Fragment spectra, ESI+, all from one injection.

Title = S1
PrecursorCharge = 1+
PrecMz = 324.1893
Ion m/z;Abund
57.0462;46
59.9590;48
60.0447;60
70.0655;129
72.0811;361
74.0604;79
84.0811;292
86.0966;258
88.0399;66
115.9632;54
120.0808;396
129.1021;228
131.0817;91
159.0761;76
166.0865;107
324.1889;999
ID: Likely formula C14H27N3O4 ([M+Na]+, ion C14H27N3NaO4+). Another ion of the same compound would help confirm this. tR 1.3 min.
Peak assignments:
  60.0447 = C2H6NO+
  70.0655 = C4H8N+
  72.0811 = C4H10N+
  74.0604 = C3H8NO+
  84.0811 = C5H10N+
  86.0966 = C5H12N+
  88.0399 = C3H6NO2+
  120.0808 = C8H10N+
  129.1021 = C6H13N2O+
  131.0817 = C5H11N2O2+
  159.0761 = C6H11N2O3+
  166.0865 = C9H12NO2+
  324.1889 = C14H27N3NaO4+ precursor

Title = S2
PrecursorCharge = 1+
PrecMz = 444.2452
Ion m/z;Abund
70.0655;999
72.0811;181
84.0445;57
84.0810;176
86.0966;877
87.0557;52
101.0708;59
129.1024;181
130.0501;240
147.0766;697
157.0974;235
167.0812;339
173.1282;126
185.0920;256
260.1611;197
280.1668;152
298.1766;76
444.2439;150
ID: Likely formula C19H33N5O7 ([M+H]+, ion C19H34N5O7+). Class: Polypeptides. tR 0.6 min.
Ranked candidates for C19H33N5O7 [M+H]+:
  CC(C)CC(NC(=O)C(CO)NC(=O)C1CCCN1)C(=O)NC(CCC(N)=O)C(=O)O (in silico) 0.07
  CCC(C)C(NC(=O)C(CO)NC(=O)C1CCCN1)C(=O)NC(CCC(N)=O)C(=O)O (in silico) 0.04
  other 0.89
Peak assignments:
  70.0655 = C4H8N+
  72.0811 = C4H10N+
  84.0445 = C4H6NO+
  84.0810 = C5H10N+
  86.0966 = C5H12N+
  87.0557 = C3H7N2O+
  101.0708 = C4H9N2O+
  129.1024 = C6H13N2O+
  130.0501 = C5H8NO3+
  147.0766 = C5H11N2O3+
  157.0974 = C7H13N2O2+
  167.0812 = C8H11N2O2+
  173.1282 = C8H17N2O2+
  185.0920 = C8H13N2O3+
  260.1611 = C11H22N3O4+
  298.1766 = C14H24N3O4+
  444.2439 = C19H34N5O7+ precursor

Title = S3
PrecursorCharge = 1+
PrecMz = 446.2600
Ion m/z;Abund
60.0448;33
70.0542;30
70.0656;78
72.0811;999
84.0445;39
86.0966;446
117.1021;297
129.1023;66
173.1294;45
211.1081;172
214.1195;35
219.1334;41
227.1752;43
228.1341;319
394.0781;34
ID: Likely formula C19H35N5O7 ([M+H]+, ion C19H36N5O7+). tR 1.5 min.
Ranked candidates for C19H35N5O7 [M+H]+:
  CC(C)CC(NC(=O)C(CO)NC(=O)C(CCC(N)=O)NC(=O)C(N)C(C)C)C(=O)O (in silico) 0.10
  CCC(C)C(NC(=O)C(CO)NC(=O)C(CCC(N)=O)NC(=O)C(N)C(C)C)C(=O)O (in silico) 0.05
  other 0.85
Peak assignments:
  70.0656 = C4H8N+
  72.0811 = C4H10N+
  86.0966 = C5H12N+
  117.1021 = C5H13N2O+
  129.1023 = C6H13N2O+
  173.1294 = C8H17N2O2+
  211.1081 = C10H15N2O3+
  219.1334 = C9H19N2O4+
  227.1752 = C12H23N2O2+
  228.1341 = C10H18N3O3+

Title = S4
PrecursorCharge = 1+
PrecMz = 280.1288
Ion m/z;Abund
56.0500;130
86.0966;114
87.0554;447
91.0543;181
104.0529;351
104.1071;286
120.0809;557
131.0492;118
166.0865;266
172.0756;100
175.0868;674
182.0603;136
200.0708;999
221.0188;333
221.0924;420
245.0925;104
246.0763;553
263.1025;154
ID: asparaginyl-phenylalanine, C13H17N3O4, [M+H]+, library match (level 2). SMILES NC(=O)CC(N)C(=O)NC(Cc1ccccc1)C(=O)O. Belongs to Organic acids and derivatives > Carboxylic acids and derivatives. tR 0.7 min.
Peak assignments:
  86.0966 = C5H12N+
  87.0554 = C3H7N2O+
  91.0543 = C7H7+ benzyl/tropylium
  120.0809 = C8H10N+ phenylalanine immonium
  131.0492 = C9H7O+
  166.0865 = C9H12NO2+ (piece *NC(Cc1ccccc1)C(=O)O)
  172.0756 = C11H10NO+
  175.0868 = C10H11N2O+
  182.0603 = C12H8NO+
  200.0708 = C12H10NO2+
  221.0924 = C11H13N2O3+ (piece *C(N)C(=O)NC(Cc1ccccc1)C(=O)O)
  245.0925 = C13H13N2O3+
  263.1025 = C13H15N2O4+

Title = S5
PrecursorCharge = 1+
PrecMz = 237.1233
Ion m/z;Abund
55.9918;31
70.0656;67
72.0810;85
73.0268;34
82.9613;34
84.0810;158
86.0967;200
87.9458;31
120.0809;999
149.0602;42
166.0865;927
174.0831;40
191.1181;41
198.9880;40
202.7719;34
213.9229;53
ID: Likely formula C12H16N2O3 ([M+H]+, ion C12H17N2O3+). Class: Carboxylic acids and derivatives. tR 1.1 min.
Ranked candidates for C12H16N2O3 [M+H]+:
  Ala-phe, CC(N)C(=O)NC(Cc1ccccc1)C(=O)O 0.30
  other 0.70
Peak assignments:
  70.0656 = C4H8N+
  72.0810 = C4H10N+
  84.0810 = C5H10N+
  86.0967 = C5H12N+
  120.0809 = C8H10N+
  149.0602 = C9H9O2+
  166.0865 = C9H12NO2+
  191.1181 = C11H15N2O+

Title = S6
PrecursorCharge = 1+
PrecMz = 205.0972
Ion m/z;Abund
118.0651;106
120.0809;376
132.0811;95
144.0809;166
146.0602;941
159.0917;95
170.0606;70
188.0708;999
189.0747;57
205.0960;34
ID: [M+H]+ of Tryptophan (C11H12N2O2); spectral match. NC(Cc1c[nH]c2ccccc12)C(=O)O The spectrum does not separate it from O=C(O)CNCc1c[nH]c2ccccc12. Compound class: Organoheterocyclic compounds / Indoles and derivatives. tR 0.8 min.
Peak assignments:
  118.0651 = C8H8N+
  132.0811 = C9H10N+
  144.0809 = C10H10N+
  146.0602 = C9H8NO+
  159.0917 = C10H11N2+
  170.0606 = C11H8NO+
  188.0708 = C11H10NO2+
  205.0960 = C11H13N2O2+ precursor

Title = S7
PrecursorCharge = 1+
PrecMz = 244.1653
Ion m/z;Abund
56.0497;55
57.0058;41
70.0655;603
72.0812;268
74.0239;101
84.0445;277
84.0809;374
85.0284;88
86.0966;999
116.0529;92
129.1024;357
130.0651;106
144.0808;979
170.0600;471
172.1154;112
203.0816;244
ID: Likely formula C11H21N3O3 ([M+H]+, ion C11H22N3O3+). Class: Carboxylic acids and derivatives. tR 1.1 min.
Ranked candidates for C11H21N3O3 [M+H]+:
  prolyllysine, NCCCCC(NC(=O)C1CCCN1)C(=O)O 0.39
  other 0.61
Peak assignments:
  56.0497 = C3H6N+
  70.0655 = C4H8N+
  72.0812 = C4H10N+
  74.0239 = C2H4NO2+
  84.0445 = C4H6NO+
  84.0809 = C5H10N+
  85.0284 = C4H5O2+
  86.0966 = C5H12N+
  129.1024 = C6H13N2O+
  130.0651 = C9H8N+
  144.0808 = C10H10N+

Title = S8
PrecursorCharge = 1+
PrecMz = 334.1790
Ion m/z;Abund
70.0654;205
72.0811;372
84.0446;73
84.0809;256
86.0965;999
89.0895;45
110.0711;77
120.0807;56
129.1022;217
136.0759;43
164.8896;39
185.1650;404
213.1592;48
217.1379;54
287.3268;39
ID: Likely formula C14H27N3O4S ([M+H]+, ion C14H28N3O4S+). tR 1.2 min.
Peak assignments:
  70.0654 = C4H8N+
  72.0811 = C4H10N+
  84.0446 = C4H6NO+
  84.0809 = C5H10N+
  86.0965 = C5H12N+
  110.0711 = C5H8N3+
  120.0807 = C8H10N+
  129.1022 = C6H13N2O+
  136.0759 = C8H10NO+
  185.1650 = C10H21N2O+
  213.1592 = C11H21N2O2+
  217.1379 = C10H21N2OS+

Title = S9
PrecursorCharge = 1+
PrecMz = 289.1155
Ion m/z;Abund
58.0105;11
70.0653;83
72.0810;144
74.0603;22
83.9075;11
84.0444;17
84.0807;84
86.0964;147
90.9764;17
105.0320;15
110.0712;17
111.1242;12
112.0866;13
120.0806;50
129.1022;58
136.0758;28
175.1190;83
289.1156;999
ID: Likely formula C13H18N2O4 ([M+Na]+, ion C13H18N2NaO4+). Class: Carboxylic acids and derivatives. tR 1.1 min.
Ranked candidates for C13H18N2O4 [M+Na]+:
  COC(=O)C(Cc1ccccc1)NC(=O)C(N)CO (in silico) 0.14
  other 0.86
Peak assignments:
  70.0653 = C4H8N+
  72.0810 = C4H10N+
  74.0603 = C3H8NO+
  84.0444 = C4H6NO+
  84.0807 = C5H10N+
  86.0964 = C5H12N+
  105.0320 = C5H6NaO+
  120.0806 = C8H10N+
  129.1022 = C6H13N2O+
  136.0758 = C8H10NO+
  289.1156 = C13H18N2NaO4+ precursor

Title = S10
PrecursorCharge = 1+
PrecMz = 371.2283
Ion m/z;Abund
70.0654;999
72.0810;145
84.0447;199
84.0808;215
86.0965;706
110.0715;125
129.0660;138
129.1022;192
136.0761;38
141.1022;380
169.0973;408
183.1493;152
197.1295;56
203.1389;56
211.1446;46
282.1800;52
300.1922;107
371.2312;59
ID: Likely formula C17H30N4O5 ([M+H]+, ion C17H31N4O5+). Class: Polypeptides. tR 0.8 min.
Ranked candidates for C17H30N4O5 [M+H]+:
  CCC(C)C(NC(=O)C1CCCN1C(=O)C(C)N)C(=O)NC(C)C(=O)O (in silico) 0.19
  other 0.81
Peak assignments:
  70.0654 = C4H8N+
  72.0810 = C4H10N+
  84.0447 = C4H6NO+
  84.0808 = C5H10N+
  86.0965 = C5H12N+
  110.0715 = C5H8N3+
  129.0660 = C5H9N2O2+
  129.1022 = C6H13N2O+
  141.1022 = C7H13N2O+
  169.0973 = C8H13N2O2+
  183.1493 = C10H19N2O+
  197.1295 = C10H17N2O2+
  203.1389 = C9H19N2O3+
  211.1446 = C11H19N2O2+
  300.1922 = C14H26N3O4+
  371.2312 = C17H31N4O5+ precursor

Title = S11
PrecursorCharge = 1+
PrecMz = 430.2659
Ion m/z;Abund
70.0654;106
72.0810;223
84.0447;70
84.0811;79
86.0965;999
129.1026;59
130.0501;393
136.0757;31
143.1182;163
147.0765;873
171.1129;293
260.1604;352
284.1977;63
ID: Likely formula C19H35N5O6 ([M+H]+, ion C19H36N5O6+). tR 1.1 min.
Peak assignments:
  70.0654 = C4H8N+
  72.0810 = C4H10N+
  84.0447 = C4H6NO+
  84.0811 = C5H10N+
  86.0965 = C5H12N+
  129.1026 = C6H13N2O+
  130.0501 = C5H8NO3+
  143.1182 = C7H15N2O+
  147.0765 = C5H11N2O3+
  171.1129 = C8H15N2O2+
  260.1604 = C11H22N3O4+
  284.1977 = C14H26N3O3+

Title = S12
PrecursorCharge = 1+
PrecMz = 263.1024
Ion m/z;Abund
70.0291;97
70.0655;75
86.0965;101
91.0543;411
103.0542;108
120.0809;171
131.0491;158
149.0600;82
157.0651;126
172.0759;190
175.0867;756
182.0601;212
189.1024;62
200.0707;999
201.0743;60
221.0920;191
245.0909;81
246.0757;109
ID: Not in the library, but it fragments like asparaginyl-phenylalanine (NC(=O)CC(N)C(=O)NC(Cc1ccccc1)C(=O)O) offset by -17.0265 = -H3N. That gives C13H15N2O4+. Most simply ammonia lost, in the source or from an ammonium adduct, position undetermined. The formula is firmer than the structure. tR 0.7 min.
Peak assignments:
  70.0291 = C3H4NO+
  70.0655 = C4H8N+
  91.0543 = C7H7+
  103.0542 = C8H7+
  120.0809 = C8H10N+
  131.0491 = C9H7O+
  149.0600 = C9H9O2+
  157.0651 = C11H9O+
  172.0759 = C11H10NO+
  175.0867 = C10H11N2O+
  182.0601 = C12H8NO+
  189.1024 = C11H13N2O+
  200.0707 = C12H10NO2+
  221.0920 = C11H13N2O3+
  246.0757 = C13H12NO4+

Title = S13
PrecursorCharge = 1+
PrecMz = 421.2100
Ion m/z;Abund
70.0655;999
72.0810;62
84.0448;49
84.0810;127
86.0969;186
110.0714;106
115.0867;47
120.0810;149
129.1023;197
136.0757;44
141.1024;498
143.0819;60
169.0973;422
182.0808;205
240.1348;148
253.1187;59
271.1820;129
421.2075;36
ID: Likely formula C20H28N4O6 ([M+H]+, ion C20H29N4O6+). Class: Polypeptides. tR 0.7 min.
Ranked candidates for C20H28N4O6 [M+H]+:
  CC(NC(=O)C(C)NC(=O)C1CCCN1)C(=O)NC(Cc1ccc(O)cc1)C(=O)O (in silico) 0.22
  other 0.78
Peak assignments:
  70.0655 = C4H8N+
  72.0810 = C4H10N+
  84.0448 = C4H6NO+
  84.0810 = C5H10N+
  86.0969 = C5H12N+
  110.0714 = C5H8N3+
  115.0867 = C5H11N2O+
  120.0810 = C8H10N+
  129.1023 = C6H13N2O+
  136.0757 = C8H10NO+
  141.1024 = C7H13N2O+
  143.0819 = C6H11N2O2+
  169.0973 = C8H13N2O2+
  182.0808 = C9H12NO3+
  240.1348 = C11H18N3O3+
  253.1187 = C12H17N2O4+
  421.2075 = C20H29N4O6+ precursor

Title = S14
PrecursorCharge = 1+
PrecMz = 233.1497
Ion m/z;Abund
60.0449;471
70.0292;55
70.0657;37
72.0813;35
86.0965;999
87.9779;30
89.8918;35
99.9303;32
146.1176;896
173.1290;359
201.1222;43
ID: Likely formula C10H20N2O4 ([M+H]+, ion C10H21N2O4+). Class: Carboxylic acids and derivatives. tR 1.6 min.
Ranked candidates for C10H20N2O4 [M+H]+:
  CCC(C)C(NC(=O)C(N)CO)C(=O)OC (in silico) 0.12
  other 0.88
Peak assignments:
  60.0449 = C2H6NO+
  70.0292 = C3H4NO+
  86.0965 = C5H12N+
  146.1176 = C7H16NO2+
  173.1290 = C8H17N2O2+

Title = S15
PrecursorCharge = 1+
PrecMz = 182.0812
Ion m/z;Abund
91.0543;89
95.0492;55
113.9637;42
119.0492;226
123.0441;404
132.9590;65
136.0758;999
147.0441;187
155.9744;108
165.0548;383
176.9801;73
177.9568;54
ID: C9H11NO3, seen as [M+H]+. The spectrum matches Tyrosine, NC(Cc1ccc(O)cc1)C(=O)O (MSI level 2). Belongs to Carboxylic acids and derivatives. tR 0.9 min.
Peak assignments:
  91.0543 = C7H7+
  95.0492 = C6H7O+
  119.0492 = C8H7O+
  123.0441 = C7H7O2+
  136.0758 = C8H10NO+
  147.0441 = C9H7O2+
  165.0548 = C9H9O3+

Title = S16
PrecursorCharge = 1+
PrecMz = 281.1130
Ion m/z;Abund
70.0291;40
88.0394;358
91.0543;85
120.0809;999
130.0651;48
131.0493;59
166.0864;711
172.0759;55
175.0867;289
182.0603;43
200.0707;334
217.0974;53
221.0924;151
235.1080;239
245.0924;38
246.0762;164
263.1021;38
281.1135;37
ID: [M+H]+ of Asp-Phe (C13H16N2O5); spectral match. N(C(=O)C(N)CC(=O)O)C(Cc1ccccc1)C(=O)O. Compound class: Organic acids and derivatives > Carboxylic acids and derivatives. tR 0.9 min.
Peak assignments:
  70.0291 = C3H4NO+
  88.0394 = C3H6NO2+
  91.0543 = C7H7+ benzyl/tropylium
  120.0809 = C8H10N+ phenylalanine immonium
  130.0651 = C9H8N+
  131.0493 = C9H7O+
  166.0864 = C9H12NO2+ (piece *NC(Cc1ccccc1)C(=O)O)
  172.0759 = C11H10NO+
  175.0867 = C10H11N2O+
  182.0603 = C12H8NO+
  200.0707 = C12H10NO2+
  217.0974 = C12H13N2O2+
  221.0924 = C11H13N2O3+ (piece *C(N)C(=O)NC(Cc1ccccc1)C(=O)O)
  235.1080 = C12H15N2O3+
  245.0924 = C13H13N2O3+
  246.0762 = C13H12NO4+
  263.1021 = C13H15N2O4+
  281.1135 = C13H17N2O5+ precursor

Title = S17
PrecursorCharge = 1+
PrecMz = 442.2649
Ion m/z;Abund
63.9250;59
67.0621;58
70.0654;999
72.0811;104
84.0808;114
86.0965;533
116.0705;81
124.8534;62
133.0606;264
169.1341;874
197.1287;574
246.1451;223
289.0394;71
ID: Likely formula C20H35N5O6 ([M+H]+, ion C20H36N5O6+). Class: Polypeptides. tR 1.1 min.
Ranked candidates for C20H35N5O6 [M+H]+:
  CC(C)CC(NC(=O)C(NC(=O)C1CCCN1)C(C)C)C(=O)NC(CC(N)=O)C(=O)O (in silico) 0.10
  CCC(C)C(NC(=O)C(NC(=O)C1CCCN1)C(C)C)C(=O)NC(CC(N)=O)C(=O)O (in silico) 0.05
  other 0.85
Peak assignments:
  70.0654 = C4H8N+
  72.0811 = C4H10N+
  84.0808 = C5H10N+
  86.0965 = C5H12N+
  116.0705 = C5H10NO2+
  133.0606 = C4H9N2O3+
  169.1341 = C9H17N2O+
  197.1287 = C10H17N2O2+
  246.1451 = C10H20N3O4+

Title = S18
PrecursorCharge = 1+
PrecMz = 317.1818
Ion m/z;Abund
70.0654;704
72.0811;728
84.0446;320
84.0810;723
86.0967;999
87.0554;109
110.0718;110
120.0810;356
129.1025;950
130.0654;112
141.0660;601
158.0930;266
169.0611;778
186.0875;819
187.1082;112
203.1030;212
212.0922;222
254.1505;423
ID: Likely formula C13H24N4O5 ([M+H]+, ion C13H25N4O5+). tR 0.7 min.
Peak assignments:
  70.0654 = C4H8N+
  72.0811 = C4H10N+
  84.0446 = C4H6NO+
  84.0810 = C5H10N+
  86.0967 = C5H12N+
  87.0554 = C3H7N2O+
  110.0718 = C5H8N3+
  120.0810 = C8H10N+
  129.1025 = C6H13N2O+
  130.0654 = C9H8N+
  141.0660 = C6H9N2O2+
  158.0930 = C6H12N3O2+
  169.0611 = C7H9N2O3+
  186.0875 = C7H12N3O3+
  187.1082 = C8H15N2O3+
  203.1030 = C8H15N2O4+
  212.0922 = C10H14NO4+
  254.1505 = C12H20N3O3+

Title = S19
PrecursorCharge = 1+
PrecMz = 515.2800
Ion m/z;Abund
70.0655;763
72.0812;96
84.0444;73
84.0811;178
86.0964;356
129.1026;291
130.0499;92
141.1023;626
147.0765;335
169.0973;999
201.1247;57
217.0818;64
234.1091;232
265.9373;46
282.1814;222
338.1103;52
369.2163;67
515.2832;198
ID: Likely formula C22H38N6O8 ([M+H]+, ion C22H39N6O8+). Class: Polypeptides. tR 0.6 min.
Ranked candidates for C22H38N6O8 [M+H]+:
  CC(C)CC(NC(=O)C(C)NC(=O)C1CCCN1)C(=O)NC(CO)C(=O)NC(CCC(N)=O)C(=O)O (in silico) 0.15
  other 0.85
Peak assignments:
  70.0655 = C4H8N+
  72.0812 = C4H10N+
  84.0444 = C4H6NO+
  84.0811 = C5H10N+
  86.0964 = C5H12N+
  129.1026 = C6H13N2O+
  130.0499 = C5H8NO3+
  141.1023 = C7H13N2O+
  147.0765 = C5H11N2O3+
  169.0973 = C8H13N2O2+
  217.0818 = C8H13N2O5+
  234.1091 = C8H16N3O5+
  282.1814 = C14H24N3O3+
  515.2832 = C22H39N6O8+ precursor

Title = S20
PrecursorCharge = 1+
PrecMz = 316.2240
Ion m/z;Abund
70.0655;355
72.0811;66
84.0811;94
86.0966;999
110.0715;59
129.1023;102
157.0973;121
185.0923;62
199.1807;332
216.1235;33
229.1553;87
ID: Likely formula C15H29N3O4 ([M+H]+, ion C15H30N3O4+). tR 1.2 min.
Peak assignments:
  70.0655 = C4H8N+
  72.0811 = C4H10N+
  84.0811 = C5H10N+
  86.0966 = C5H12N+
  110.0715 = C5H8N3+
  129.1023 = C6H13N2O+
  157.0973 = C7H13N2O2+
  185.0923 = C8H13N2O3+
  199.1807 = C11H23N2O+
  229.1553 = C11H21N2O3+

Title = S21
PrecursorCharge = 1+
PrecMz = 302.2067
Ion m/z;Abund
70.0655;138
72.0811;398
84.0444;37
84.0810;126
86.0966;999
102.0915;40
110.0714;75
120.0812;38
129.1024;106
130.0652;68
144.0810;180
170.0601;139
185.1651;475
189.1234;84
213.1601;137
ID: Likely formula C14H27N3O4 ([M+H]+, ion C14H28N3O4+). Class: Polypeptides. tR 0.7 min.
Ranked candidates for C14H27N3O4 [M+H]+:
  Ile-Val-Ala, CCC(C)C(N)C(=O)NC(C(=O)NC(C)C(=O)O)C(C)C 0.07
  Leu-Val-Ala, CC(C)CC(N)C(=O)NC(C(=O)NC(C)C(=O)O)C(C)C 0.06
  other 0.87
Peak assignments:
  70.0655 = C4H8N+
  72.0811 = C4H10N+
  84.0810 = C5H10N+
  86.0966 = C5H12N+
  102.0915 = C5H12NO+
  110.0714 = C5H8N3+
  129.1024 = C6H13N2O+
  130.0652 = C9H8N+
  144.0810 = C10H10N+
  185.1651 = C10H21N2O+
  189.1234 = C8H17N2O3+
  213.1601 = C11H21N2O2+

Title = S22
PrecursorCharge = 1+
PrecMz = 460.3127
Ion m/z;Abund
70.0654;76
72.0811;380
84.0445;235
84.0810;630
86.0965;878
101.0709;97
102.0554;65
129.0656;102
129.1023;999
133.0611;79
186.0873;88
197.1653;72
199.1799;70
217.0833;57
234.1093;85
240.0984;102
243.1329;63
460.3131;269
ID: Likely formula C21H41N5O6 ([M+H]+, ion C21H42N5O6+). Class: Polypeptides. tR 1.0 min.
Peak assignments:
  70.0654 = C4H8N+
  72.0811 = C4H10N+
  84.0445 = C4H6NO+
  84.0810 = C5H10N+
  86.0965 = C5H12N+
  101.0709 = C4H9N2O+
  102.0554 = C4H8NO2+
  129.0656 = C5H9N2O2+
  129.1023 = C6H13N2O+
  133.0611 = C4H9N2O3+
  186.0873 = C7H12N3O3+
  197.1653 = C11H21N2O+
  199.1799 = C11H23N2O+
  234.1093 = C8H16N3O5+
  240.0984 = C10H14N3O4+
  460.3131 = C21H42N5O6+ precursor

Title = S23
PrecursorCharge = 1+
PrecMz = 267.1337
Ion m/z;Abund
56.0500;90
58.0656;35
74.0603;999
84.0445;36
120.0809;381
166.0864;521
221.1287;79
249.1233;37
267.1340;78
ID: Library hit: H-Thr-Phe-OH; C13H18N2O4; [M+H]+; CC(O)C(N)C(=O)NC(Cc1ccccc1)C(=O)O. Compound class: Organic acids and derivatives > Carboxylic acids and derivatives. tR 1.0 min.
Peak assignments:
  56.0500 = C3H6N+
  58.0656 = C3H8N+
  74.0603 = C3H8NO+
  84.0445 = C4H6NO+
  120.0809 = C8H10N+ phenylalanine immonium
  166.0864 = C9H12NO2+ (piece *NC(Cc1ccccc1)C(=O)O)
  221.1287 = C12H17N2O2+
  249.1233 = C13H17N2O3+
  267.1340 = C13H19N2O4+ precursor

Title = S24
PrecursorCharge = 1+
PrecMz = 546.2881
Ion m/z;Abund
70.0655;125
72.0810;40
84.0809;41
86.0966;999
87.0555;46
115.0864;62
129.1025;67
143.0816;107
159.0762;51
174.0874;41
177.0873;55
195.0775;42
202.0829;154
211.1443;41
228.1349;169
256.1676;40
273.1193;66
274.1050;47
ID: Likely formula C22H39N7O9 ([M+H]+, ion C22H40N7O9+). Class: Polypeptides. tR 0.6 min.
Ranked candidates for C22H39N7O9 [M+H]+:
  CC(C)CC(NC(=O)C(C)NC(=O)C(C)N)C(=O)NC(CC(N)=O)C(=O)NC(CO)C(=O)NC(C)C(=O)O (in silico) 0.11
  other 0.89
Peak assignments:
  70.0655 = C4H8N+
  72.0810 = C4H10N+
  84.0809 = C5H10N+
  86.0966 = C5H12N+
  87.0555 = C3H7N2O+
  115.0864 = C5H11N2O+
  129.1025 = C6H13N2O+
  143.0816 = C6H11N2O2+
  159.0762 = C6H11N2O3+
  174.0874 = C6H12N3O3+
  177.0873 = C6H13N2O4+
  195.0775 = C9H11N2O3+
  211.1443 = C11H19N2O2+
  228.1349 = C10H18N3O3+
  274.1050 = C11H12N7O2+

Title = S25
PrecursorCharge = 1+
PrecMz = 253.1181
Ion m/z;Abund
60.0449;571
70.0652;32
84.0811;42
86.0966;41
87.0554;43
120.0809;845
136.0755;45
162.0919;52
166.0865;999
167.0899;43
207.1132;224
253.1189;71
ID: [M+H]+ of Ser-phe (C12H16N2O4); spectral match. NC(CO)C(=O)NC(Cc1ccccc1)C(=O)O. (Carboxylic acids and derivatives). tR 0.9 min.
Peak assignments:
  60.0449 = C2H6NO+
  70.0652 = C4H8N+
  84.0811 = C5H10N+
  86.0966 = C5H12N+
  87.0554 = C3H7N2O+
  120.0809 = C8H10N+ phenylalanine immonium
  136.0755 = C8H10NO+
  162.0919 = C10H12NO+
  166.0865 = C9H12NO2+ (piece *NC(Cc1ccccc1)C(=O)O)
  207.1132 = C11H15N2O2+
  253.1189 = C12H17N2O4+ precursor

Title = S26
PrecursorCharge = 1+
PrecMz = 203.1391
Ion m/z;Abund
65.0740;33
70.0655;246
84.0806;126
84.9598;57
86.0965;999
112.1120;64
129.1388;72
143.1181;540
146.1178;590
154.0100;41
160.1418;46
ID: The ion is C9H19N2O3+. Class: Carboxylic acids and derivatives. tR 1.9 min.
Peak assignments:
  70.0655 = C4H8N+
  84.0806 = C5H10N+
  86.0965 = C5H12N+
  112.1120 = C7H14N+
  129.1388 = C7H17N2+
  143.1181 = C7H15N2O+
  146.1178 = C7H16NO2+

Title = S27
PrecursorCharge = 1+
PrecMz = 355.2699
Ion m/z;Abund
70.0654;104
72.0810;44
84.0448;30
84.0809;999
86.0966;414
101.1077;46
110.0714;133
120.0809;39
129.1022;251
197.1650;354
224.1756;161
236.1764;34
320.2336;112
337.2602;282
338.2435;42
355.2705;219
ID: Likely formula C18H34N4O3 ([M+H]+, ion C18H35N4O3+). tR 1.0 min.
Peak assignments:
  70.0654 = C4H8N+
  72.0810 = C4H10N+
  84.0809 = C5H10N+
  86.0966 = C5H12N+
  101.1077 = C5H13N2+
  110.0714 = C5H8N3+
  129.1022 = C6H13N2O+
  197.1650 = C11H21N2O+
  224.1756 = C12H22N3O+
  320.2336 = C18H30N3O2+
  337.2602 = C18H33N4O2+
  338.2435 = C18H32N3O3+
  355.2705 = C18H35N4O3+ precursor

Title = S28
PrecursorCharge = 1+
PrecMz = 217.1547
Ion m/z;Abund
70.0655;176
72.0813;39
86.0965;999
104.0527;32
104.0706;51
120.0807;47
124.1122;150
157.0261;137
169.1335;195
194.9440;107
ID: Likely formula C10H20N2O3 ([M+H]+, ion C10H21N2O3+). Class: Carboxylic acids and derivatives. tR 1.1 min.
Peak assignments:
  70.0655 = C4H8N+
  86.0965 = C5H12N+
  104.0706 = C4H10NO2+
  120.0807 = C8H10N+
  124.1122 = C8H14N+
  169.1335 = C9H17N2O+

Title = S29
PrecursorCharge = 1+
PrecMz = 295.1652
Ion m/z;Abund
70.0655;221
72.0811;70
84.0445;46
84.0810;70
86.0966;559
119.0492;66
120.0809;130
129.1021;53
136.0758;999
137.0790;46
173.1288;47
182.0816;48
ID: Formula C15H22N2O4, ion [M+H]+. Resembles H-Tyr-Leu-OH (CC(C)CC(NC(=O)C(N)Cc1ccc(O)cc1)C(=O)O) but not peak for peak; possibly an isomer. Compound class: Organic acids and derivatives > Carboxylic acids and derivatives. tR 1.4 min.
Peak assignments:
  70.0655 = C4H8N+
  72.0811 = C4H10N+
  84.0445 = C4H6NO+
  84.0810 = C5H10N+
  86.0966 = C5H12N+
  119.0492 = C8H7O+
  120.0809 = C8H10N+
  129.1021 = C6H13N2O+
  136.0758 = C8H10NO+

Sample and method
Organism: Mus musculus
Instrument: Q Exactive
Sample: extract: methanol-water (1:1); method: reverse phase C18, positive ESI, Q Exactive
Project: ABX 3D Mouse Plates 1-16
